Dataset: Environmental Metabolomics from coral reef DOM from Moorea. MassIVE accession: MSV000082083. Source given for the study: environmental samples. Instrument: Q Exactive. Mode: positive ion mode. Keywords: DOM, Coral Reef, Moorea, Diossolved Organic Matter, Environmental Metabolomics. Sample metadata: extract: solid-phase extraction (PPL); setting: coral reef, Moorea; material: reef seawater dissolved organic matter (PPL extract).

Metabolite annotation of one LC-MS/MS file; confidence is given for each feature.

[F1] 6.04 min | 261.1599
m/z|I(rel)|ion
160.0760|100|C10H10NO+
177.1025|98|C10H13N2O+ (C5H8O lost)
159.0920|79|C10H11N2+
261.1606|33|precursor
120.0810|7|C8H10N+
85.0650|7|C5H9O+
243.1511|5|
132.0810|4|C9H10N+
201.1043|4|
188.1438|3|
86.0967|3|
C15H21N2O2+; most likely C15H20N2O2 as [M+H]+. No structure assigned. Likely class: Indoles and derivatives.
Structure candidates for C15H20N2O2 [M+H]+, most likely first: CC(C)CC(=O)NCCc1c[nH]c2ccc(O)cc12 (in silico) 0.09; CCC(C)C(=O)NCCc1c[nH]c2ccc(O)cc12 (in silico) 0.06; C5:0 Serotonin, CCCCC(=O)NCCc1c[nH]c2ccc(O)cc12 (in silico) 0.03; none of these 0.82

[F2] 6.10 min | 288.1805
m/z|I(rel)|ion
114.0915|100|C6H12NO+
224.1284|40|C12H18NO3+ (C2H8O2 lost)
256.1545|38|C13H22NO4+ (CH4O lost)
96.0808|31|C6H10N+
206.1178|27|C12H16NO2+ (C2H10O3 lost)
129.0911|21|C7H13O2+
228.1597|20|C12H22NO3+ (C2H4O2 lost)
146.1176|12|C7H16NO2+
288.1799|11|precursor
111.0442|10|C6H7O2+
178.1228|9|C11H16NO+
115.0754|5|C6H11O2+
180.1384|4|C11H18NO+
129.0547|4|C6H9O3+
97.0649|3|
The ion is C14H26NO5+. Likely class: Fatty Acyls.

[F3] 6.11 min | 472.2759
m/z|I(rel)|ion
117.0548|100|C5H9O3+
101.0599|50|C5H9O2+
161.0811|11|C7H13O4+
472.2752|3|precursor
C20H42NO11+; most likely C20H38O11 as [M+NH4]+. No structure assigned.
Structure candidates for C20H38O11 [M+NH4]+, most likely first: CCOC(=O)CCOCCOCCOCCOCCOCCOCCOCC(=O)OC 0.12; COC(=O)COCCOCCOCCOCCOCCOCCOCCOCC(C)=O (in silico) 0.05; COC(=O)CCCOCCOCCOCCOCCOCCOCCOCC(=O)OC (in silico) 0.03; none of these 0.80

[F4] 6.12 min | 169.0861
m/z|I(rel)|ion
169.0862|100|precursor
109.0650|64|C7H9O+ (C2H4O2 lost)
81.0702|40|C6H9+ (C3H4O3 lost)
123.0807|26|C8H11O+ (CH2O2 lost)
123.1170|21|
95.0857|21|C7H11+ (C2H2O3 lost)
109.1013|19|
95.0493|10|C6H7O+ (C3H6O2 lost)
151.0757|10|C9H11O2+ (H2O lost)
93.0701|10|C7H9+ (C2H4O3 lost)
111.0442|9|C6H7O2+ (C3H6O lost)
137.0601|8|C8H9O2+ (CH4O lost)
141.0912|8|C8H13O2+ (CO lost)
79.0545|7|C6H7+ (C3H6O3 lost)
127.0394|7|C6H7O3+ (C3H6 lost)
107.0857|7|C8H11+ (CH2O3 lost)
151.1117|6|
105.0703|5|C8H9+ (CH2O2 + H2O lost)
111.0805|5|C7H11O+ (C2H2O2 lost)
91.0543|5|C7H7+ (C2H6O3 lost)
133.1014|5|
154.0775|5|
127.0755|4|C7H11O2+ (C2H2O lost)
85.0651|4|C5H9O+ (C4H4O2 lost)
141.0696|3|
153.0809|3|
99.0443|3|C5H7O2+ (C4H6O lost)
99.0806|3|C6H11O+ (C3H2O2 lost)
83.0495|3|C5H7O+ (C4H6O2 lost)
109.0286|3|
133.0652|3|
137.0963|3|
81.0338|2|
85.0287|2|
113.0597|2|
125.0967|2|
The ion is C9H13O3+. May be an in-source fragment.

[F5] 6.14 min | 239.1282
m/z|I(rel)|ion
123.0805|100|C8H11O+
125.0962|81|C8H13O+
137.0962|76|C9H13O+
221.1177|73|C13H17O3+ (H2O lost)
179.1068|70|C11H15O2+ (C2H4O2 lost)
85.0286|69|C4H5O2+
239.1281|56|precursor
161.0963|46|C11H13O+ (C2H6O3 lost)
107.0856|42|C8H11+
95.0856|40|C7H11+
121.1013|33|C9H13+
97.0649|33|C6H9O+
163.0756|32|C10H11O2+ (C3H8O2 lost)
139.0755|29|C8H11O2+
203.1067|27|C13H15O2+ (2 H2O lost)
197.1172|27|C11H17O3+ (C2H2O lost)
121.0649|23|C8H9O+
109.0649|23|C7H9O+
153.0911|23|C9H13O2+ (C4H6O2 lost)
193.1227|22|C12H17O2+ (CH2O2 lost)
133.1013|21|C10H13+
119.0856|20|C9H11+
155.1068|18|C9H15O2+ (C4H4O2 lost)
181.0863|17|C10H13O3+ (C3H6O lost)
141.0911|17|C8H13O2+ (C5H6O2 lost)
221.1521|17|
179.0712|17|C10H11O3+ (C3H8O lost)
151.1119|17|C10H15O+ (C3H4O3 lost)
207.1008|16|C12H15O3+ (CH4O lost)
93.0699|16|C7H9+
111.0441|14|C6H7O2+
113.0960|14|C7H13O+
109.1013|14|C8H13+
175.1120|14|C12H15O+ (CH2O2 + H2O lost)
181.1222|14|C11H17O2+ (C2H2O2 lost)
165.0911|13|C10H13O2+ (C3H6O2 lost)
C13H19O4+; most likely C13H18O4 as [M+H]+. No structure assigned.

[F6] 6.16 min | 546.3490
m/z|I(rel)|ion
89.0599|100|C4H9O2+
115.0755|67|C6H11O2+
133.0861|60|C6H13O3+
127.0755|26|C7H11O2+
87.0443|25|C4H7O2+
177.1122|19|C8H17O4+
497.2962|14|C23H45O11+ (CH7NO lost)
131.0706|13|C6H11O3+
117.0548|11|C5H9O3+
99.0440|11|C5H7O2+
83.0495|8|C5H7O+
101.0598|7|C5H9O2+
99.0806|6|C6H11O+
447.3463|6|
119.0855|5|C9H11+
81.0702|5|C6H9+
103.0755|5|C5H11O2+
109.0651|5|C7H9O+
511.1944|5|
86.0967|4|
123.0807|4|C8H11O+
93.0702|4|C7H9+
137.0594|4|C8H9O2+
135.0806|4|
149.0603|4|
C24H52NO12+; most likely C24H48O12 as [M+NH4]+. No structure assigned. Likely class: Organooxygen compounds.

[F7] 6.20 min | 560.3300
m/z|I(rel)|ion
127.0756|100|C7H11O2+
117.0548|78|C5H9O3+
99.0444|10|C5H7O2+
161.0811|9|C7H13O4+
83.0494|8|C5H7O+
86.0966|6|
87.0444|6|C4H7O2+
89.0600|6|C4H9O2+
109.0649|5|C7H9O+
93.0702|5|C7H9+
153.0547|5|C8H9O3+
167.0709|5|C9H11O3+
191.0706|5|C11H11O3+
107.0856|4|C8H11+
560.3342|3|precursor
95.0493|3|
C24H50NO13+; most likely C24H46O13 as [M+NH4]+. No structure assigned.

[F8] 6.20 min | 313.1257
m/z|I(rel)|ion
313.1257|100|precursor
209.0789|33|C9H14NaO4+
213.0737|19|C8H14NaO5+
127.0369|2|C4H8NaO3+
193.0866|2|C11H13O3+
107.0857|2|C8H11+
161.0965|2|C11H13O+
93.0701|2|C7H9+
235.0959|2|C13H15O4+ (H7NaO3 lost)
149.0964|2|C10H13O+
175.0761|2|C11H11O2+
163.0757|2|C10H11O2+
175.1120|2|C12H15O+
81.0702|2|C6H9+
235.1323|2|
95.0857|2|C7H11+
207.1018|1|C12H15O3+
221.1163|1|
119.0857|1|C9H11+
189.0907|1|C12H13O2+
105.0700|1|C8H9+
221.0811|1|C12H13O4+ (CH9NaO3 lost)
217.1227|1|
253.1044|1|C11H18NaO5+ (C2H4O2 lost)
109.0650|1|
165.0911|1|
263.1280|1|
203.1066|1|
135.0807|1|
189.1278|1|
295.1544|1|
133.1018|1|
249.1474|1|
277.1432|1|
123.0806|1|
249.1105|1|
C13H22NaO7+; most likely C13H22O7 as [M+Na]+. No structure assigned.
Structure candidates for C13H22O7 [M+Na]+, most likely first: COC(=O)CC(C)OC(=O)CC(C)OC(=O)CC(C)O 0.11; none of these 0.89

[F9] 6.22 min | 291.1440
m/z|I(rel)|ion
101.0599|100|C5H9O2+
87.0443|85|C4H7O2+
119.0705|74|C5H11O3+
155.0706|20|C8H11O3+
190.0688|12|
173.0811|10|C8H13O4+
157.1014|5|C12H13+
231.1388|5|
273.1486|5|
203.1067|4|
171.1170|4|
105.0549|4|C4H9O3+
95.0858|4|C7H11+
245.1170|4|
185.1325|4|
81.0702|4|
231.1009|4|
143.0857|4|
185.0960|4|
245.1543|4|
217.1226|4|
199.1129|4|
107.0858|3|
75.0445|3|
159.1171|3|
191.1060|3|
109.0651|3|
135.0809|3|
145.1014|3|
105.0702|3|
123.0807|3|
C13H23O7+; most likely C13H22O7 as [M+H]+. No structure assigned.

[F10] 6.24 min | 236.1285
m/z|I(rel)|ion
105.0700|100|C8H9+
204.1022|96|C12H14NO2+ (CH4O lost)
115.0391|26|C5H7O3+
191.1068|22|C12H15O2+ (CH3NO lost)
236.1274|8|precursor
159.0654|7|
122.0965|6|C8H12N+
87.0442|4|C4H7O2+
101.0599|4|
100.0394|3|
C13H18NO3+; most likely C13H17NO3 as [M+H]+. No structure assigned. Likely class: Fatty Acyls.
Structure candidates for C13H17NO3 [M+H]+, most likely first: methyl 4-oxo-4-(2-phenylethylamino)butanoate, COC(=O)CCC(=O)NCCc1ccccc1 (in silico) 0.14; 5-oxo-5-(2-phenylethylamino)pentanoic acid, O=C(O)CCCC(=O)NCCc1ccccc1 0.05; none of these 0.81

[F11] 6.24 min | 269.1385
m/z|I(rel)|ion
269.1373|100|precursor
251.1277|68|C14H19O4+ (H2O lost)
195.1015|39|C11H15O3+ (C3H6O2 lost)
167.0707|34|C9H11O3+
223.1327|29|C13H19O3+ (CH2O2 lost)
191.1067|27|C12H15O2+ (C2H6O3 lost)
135.0807|21|C9H11O+
205.1225|20|C13H17O2+ (CH2O2 + H2O lost)
237.1117|20|C13H17O4+ (CH4O lost)
149.0962|16|C10H13O+
209.1163|15|
177.0912|15|C11H13O2+ (C3H8O3 lost)
219.1021|15|C13H15O3+ (CH6O2 lost)
127.0754|15|C7H11O2+
149.0598|14|C9H9O2+
163.0755|13|C10H11O2+
145.1017|13|C11H13+
233.1175|12|C14H17O3+ (2 H2O lost)
119.0858|12|C9H11+
109.0649|12|C7H9O+
107.0857|11|C8H11+
163.1117|11|C11H15O+
123.0806|11|C8H11O+
173.0964|11|C12H13O+ (C2H8O4 lost)
121.0649|11|C8H9O+
93.0701|10|C7H9+
139.0753|10|C8H11O2+
121.1012|10|C9H13+
131.0855|10|C10H11+
97.0650|10|C6H9O+
159.0807|9|C11H11O+
81.0701|9|C6H9+
105.0699|9|C8H9+
151.0395|8|C8H7O3+
135.1171|8|C10H15+
159.1172|8|C12H15+
The ion is C14H21O5+.

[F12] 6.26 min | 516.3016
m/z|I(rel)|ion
117.0548|100|C5H9O3+
101.0599|55|C5H9O2+
161.0813|13|C7H13O4+
516.3064|6|precursor
89.0600|3|
C22H46NO12+; most likely C22H42O12 as [M+NH4]+. No structure assigned. Likely class: Carboxylic acids and derivatives.
Structure candidates for C22H42O12 [M+NH4]+, most likely first: CCOC(=O)CCOCCOCCOCCOCCOCCOCCOCCOCC(=O)OC 0.06; COC(=O)COCCOCCOCCOCCOCCOCCOCCOCCOCC(C)=O (in silico) 0.05; COC(=O)CCCOCCOCCOCCOCCOCCOCCOCCOCC(=O)OC (in silico) 0.03; none of these 0.86

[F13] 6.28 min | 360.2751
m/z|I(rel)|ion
85.0286|100|C4H5O2+
360.2751|72|precursor
283.1902|18|C16H27O4+ (C3H11NO lost)
163.1482|6|C12H19+
181.1589|6|C12H21O+
187.0967|5|C9H15O4+
103.0390|4|C4H7O3+
144.1021|3|
CAR 12:0;O, C19H37NO5, [M+H]+; acylcarnitine by its class-specific fragments.

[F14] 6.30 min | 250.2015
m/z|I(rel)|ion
157.1226|100|C9H17O2+ (C3H11NO2 lost)
233.1750|53|C12H25O4+ (NH3 lost)
99.0805|48|C6H11O+
115.0755|36|C6H11O2+
81.0701|24|C6H9+
117.0911|20|C6H13O2+
236.0919|16|
101.0962|10|C6H13O+
97.0648|10|C6H9O+
101.0598|7|C5H9O2+
218.0822|7|
190.0846|6|
83.0858|6|C6H11+
218.1181|5|
84.0891|5|
232.1348|5|
87.0442|4|C4H7O2+
79.0543|4|C6H7+
175.1333|4|
190.1231|4|
132.9778|4|
186.0557|3|
232.0985|3|
204.1395|3|
C12H28NO4+; most likely C12H24O4 as [M+NH4]+. No structure assigned.

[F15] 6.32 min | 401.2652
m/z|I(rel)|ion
210.1491|100|C12H20NO2+
242.1753|32|C13H24NO3+
369.2389|31|C19H33N2O5+ (CH4O lost)
100.1122|31|C6H14N+
182.1542|25|C11H20NO+
337.2124|23|C18H29N2O4+ (C2H8O2 lost)
401.2649|17|precursor
228.1598|13|C12H22NO3+
111.0442|11|C6H7O2+
259.2017|11|C13H27N2O3+
128.0707|11|C6H10NO2+
114.0915|8|C6H12NO+
227.1757|7|C12H23N2O2+
140.0707|5|C7H10NO2+
209.1653|3|
C20H37N2O6+; most likely C20H36N2O6 as [M+H]+. No structure assigned. Likely class: Fatty Acyls.
Structure candidates for C20H36N2O6 [M+H]+, most likely first: COC(=O)CCCCC(=O)NCCCCCCNC(=O)CCCCC(=O)OC 0.24; O=C(O)CCCCCC(=O)NCCCCCCNC(=O)CCCCCC(=O)O 0.03; none of these 0.73

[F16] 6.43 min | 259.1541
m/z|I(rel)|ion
125.0963|100|C8H13O+
97.1014|66|C7H13+
189.1152|42|
203.1280|41|C10H19O4+ (C3H4O lost)
259.1535|32|precursor
107.0857|32|C8H11+
129.0549|27|C6H9O3+
147.0653|24|C6H11O4+
121.0651|22|C8H9O+
135.0801|22|C9H11O+
83.0858|22|C6H11+
101.0598|22|C5H9O2+
153.0912|21|C9H13O2+
111.0442|20|C6H7O2+
113.0599|19|C6H9O2+
81.0703|17|C6H9+
93.0700|16|C7H9+
111.0805|16|C7H11O+
157.1015|16|C12H13+
122.0684|15|
167.0705|15|
95.0858|14|C7H11+
171.1173|14|
101.0238|13|C4H5O3+
171.1020|13|C9H15O3+ (C4H8O2 lost)
79.0546|12|C6H7+
114.0632|12|
181.0859|12|C10H13O3+ (C3H10O2 lost)
224.1366|12|
91.0544|12|C7H7+
242.1472|11|
149.0964|11|C10H13O+
121.1015|11|C9H13+
199.1111|11|
134.0814|10|
123.0806|10|C8H11O+
The ion is C13H23O5+.
Structure candidates for C13H22O5 [M+H]+, most likely first: O=C(O)CCCCCCCC(=O)OCC=CCO (in silico) 0.06; 10-(oxiran-2-ylmethoxy)-10-oxodecanoic acid, O=C(O)CCCCCCCCC(=O)OCC1CO1 0.06; none of these 0.88

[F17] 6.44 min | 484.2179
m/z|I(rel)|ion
259.1544|100|C13H23O5+
449.1763|62|
435.1644|40|C22H27O9+ (CH7NO lost)
371.1486|39|C21H23O6+
389.1596|35|C21H25O7+ (C2H9NO3 lost)
417.1519|34|
203.1283|34|C10H19O4+
125.0961|34|C8H13O+
155.0338|31|C7H7O4+
431.1626|31|
403.1768|27|C22H27O7+ (CH7NO3 lost)
467.1968|25|
343.1545|24|C20H23O5+
447.3481|24|
325.1435|22|C20H21O4+
329.1386|22|
311.1273|21|
421.1891|21|
385.1638|21|C22H25O6+ (CH9NO4 lost)
283.1329|21|
135.0806|21|C9H11O+
99.0443|21|C5H7O2+
107.0859|20|C8H11+
269.1199|19|
357.1712|19|C21H25O5+
315.1220|19|
173.0449|19|C7H9O5+
93.0700|18|C7H9+
399.1385|18|
265.1220|18|C18H17O2+
123.0806|18|C8H11O+
407.1699|18|C21H27O8+ (C2H7NO2 lost)
297.1483|18|
371.1871|17|
85.0286|17|C4H5O2+
133.1014|17|C10H13+
The ion is C23H34NO10+.

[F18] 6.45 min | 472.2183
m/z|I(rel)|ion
117.0547|100|C5H9O3+
437.1826|94|C22H29O9+ (H2O + NH3 lost)
423.1678|91|
405.1547|90|C21H25O8+ (CH9NO2 lost)
377.1609|83|C20H25O7+ (C2H9NO3 lost)
155.0106|78|
391.1790|70|
359.1494|70|C20H23O6+
419.1668|64|
387.1420|61|
345.1335|55|C19H21O6+
363.1441|55|C19H23O7+
89.0599|54|C4H9O2+
107.0856|53|C8H11+
331.1539|52|C19H23O5+
299.1281|51|
313.1434|51|C19H21O4+
447.3464|49|
287.2205|49|
317.1386|47|
373.1652|46|C21H25O6+ (CH9NO4 lost)
327.1230|44|C19H19O5+
341.1383|42|C20H21O5+
345.1719|41|
253.1239|38|
303.1227|38|
229.1225|38|C15H17O2+
109.0648|38|C7H9O+
121.1012|37|C9H13+
147.0807|36|C10H11O+
455.1956|36|
101.0601|36|C5H9O2+
215.1283|35|C11H19O4+
103.0757|35|C5H11O2+
123.0806|35|C8H11O+
93.0700|35|C7H9+
C22H34NO10+; most likely C22H30O10 as [M+NH4]+. No structure assigned.
